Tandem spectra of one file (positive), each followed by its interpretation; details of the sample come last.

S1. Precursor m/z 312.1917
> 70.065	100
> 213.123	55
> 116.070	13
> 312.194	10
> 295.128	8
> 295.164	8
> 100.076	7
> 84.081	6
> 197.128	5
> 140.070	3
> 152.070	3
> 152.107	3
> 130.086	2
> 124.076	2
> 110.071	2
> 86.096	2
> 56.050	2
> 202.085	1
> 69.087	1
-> C15H26N3O4+; most likely C15H25N3O4 as [M+H]+. No structure assigned. Class: Carboxylic acids and derivatives. RT = 3.2 min.
Ranked candidates for C15H25N3O4 [M+H]+: 0.16 NCCCCC(=O)N1CCCC1C(=O)N1CCCC1C(=O)O (in silico); 0.08 Val-pro-pro, CC(C)C(N)C(=O)N1CCCC1C(=O)N1CCCC1C(=O)O; 0.76 not listed
Peaks: 70.065 C4H8N+; 84.081 C5H10N+; 100.076 C5H10NO+; 116.070 C5H10NO2+; 197.128 C10H17N2O2+; 213.123 C10H17N2O3+; 295.164 C15H23N2O4+; 312.194 precursor

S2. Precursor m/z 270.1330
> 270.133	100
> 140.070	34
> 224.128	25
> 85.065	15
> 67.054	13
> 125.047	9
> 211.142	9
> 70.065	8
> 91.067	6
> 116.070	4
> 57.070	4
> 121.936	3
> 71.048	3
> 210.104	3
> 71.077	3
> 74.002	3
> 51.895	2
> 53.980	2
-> C13H20NO5+; most likely C13H19NO5 as [M+H]+. No structure assigned. RT = 3.2 min.
Peaks: 57.070 C4H9+; 67.054 C5H7+; 70.065 C4H8N+; 71.048 C4H7O+; 85.065 C5H9O+; 116.070 C5H10NO2+; 125.047 C6H7NO2+•; 140.070 C7H10NO2+; 224.128 C12H18NO3+; 270.133 precursor

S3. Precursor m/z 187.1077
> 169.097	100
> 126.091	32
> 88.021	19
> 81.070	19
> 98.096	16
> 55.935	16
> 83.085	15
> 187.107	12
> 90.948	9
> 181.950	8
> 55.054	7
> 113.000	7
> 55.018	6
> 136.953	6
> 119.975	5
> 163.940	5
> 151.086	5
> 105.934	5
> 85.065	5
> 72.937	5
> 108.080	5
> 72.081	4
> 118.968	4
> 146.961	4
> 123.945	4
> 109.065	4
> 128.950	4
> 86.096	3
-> C8H15N2O3+; most likely C8H14N2O3 as [M+H]+. No structure assigned. RT = 3.2 min.
Ranked candidates for C8H14N2O3 [M+H]+: 0.35 4-(5-methyl-2-oxoimidazolidin-4-yl)butanoic acid, CC1NC(=O)NC1CCCC(=O)O; 0.04 5-(2-oxoimidazolidin-4-yl)pentanoic acid, O=C(O)CCCCC1CNC(=O)N1; 0.61 not listed
Peaks: 55.018 C3H3O+; 55.054 C4H7+; 72.081 C4H10N+; 81.070 C6H9+; 83.085 C6H11+; 85.065 C5H9O+; 98.096 C6H12N+; 108.080 C7H10N+; 126.091 C7H12NO+; 151.086 C8H11N2O+; 169.097 C8H13N2O2+; 187.107 precursor

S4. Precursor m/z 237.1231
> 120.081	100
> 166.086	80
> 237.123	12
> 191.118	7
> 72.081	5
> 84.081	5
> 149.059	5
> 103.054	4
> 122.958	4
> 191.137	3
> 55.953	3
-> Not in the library, but it fragments like Glycyl-L-phenylalanine (NCC(=O)NC(Cc1ccccc1)C(=O)O) offset by +14.0157 = +CH2. 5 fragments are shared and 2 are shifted. That gives C12H16N2O3 ([M+H]+). Reads as one more CH2 (methylated form or homolog). The scaffold is a hypothesis. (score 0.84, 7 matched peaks). RT = 3.2 min.
Peaks: 72.081 C4H10N+; 84.081 C5H10N+; 103.054 C8H7+; 120.081 C8H10N+; 149.059 C9H9O2+; 166.086 C9H12NO2+; 191.118 C11H15N2O+; 237.123 precursor

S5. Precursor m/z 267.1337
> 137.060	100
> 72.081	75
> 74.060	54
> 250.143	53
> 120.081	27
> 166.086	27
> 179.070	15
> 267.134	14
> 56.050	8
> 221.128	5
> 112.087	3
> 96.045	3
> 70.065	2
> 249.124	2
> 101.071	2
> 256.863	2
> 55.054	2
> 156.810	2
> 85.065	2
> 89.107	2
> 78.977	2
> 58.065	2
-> Best ion formula, uncertain: C13H19N2O4+. RT = 3.2 min.
Peaks: 56.050 C3H6N+; 72.081 C4H10N+; 74.060 C3H8NO+; 120.081 C8H10N+; 137.060 C8H9O2+; 166.086 C9H12NO2+; 179.070 C10H11O3+; 221.128 C12H17N2O2+; 267.134 precursor

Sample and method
Organism or sample type: Mus musculus
Mass spectrometer: Q Exactive
Preparation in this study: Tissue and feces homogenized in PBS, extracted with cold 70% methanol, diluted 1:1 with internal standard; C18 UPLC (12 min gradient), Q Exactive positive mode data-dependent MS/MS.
Genotype: wild type
Extract: 70% methanol
Material: feces
Dataset: BAAT knockout mouse metabolome
MassIVE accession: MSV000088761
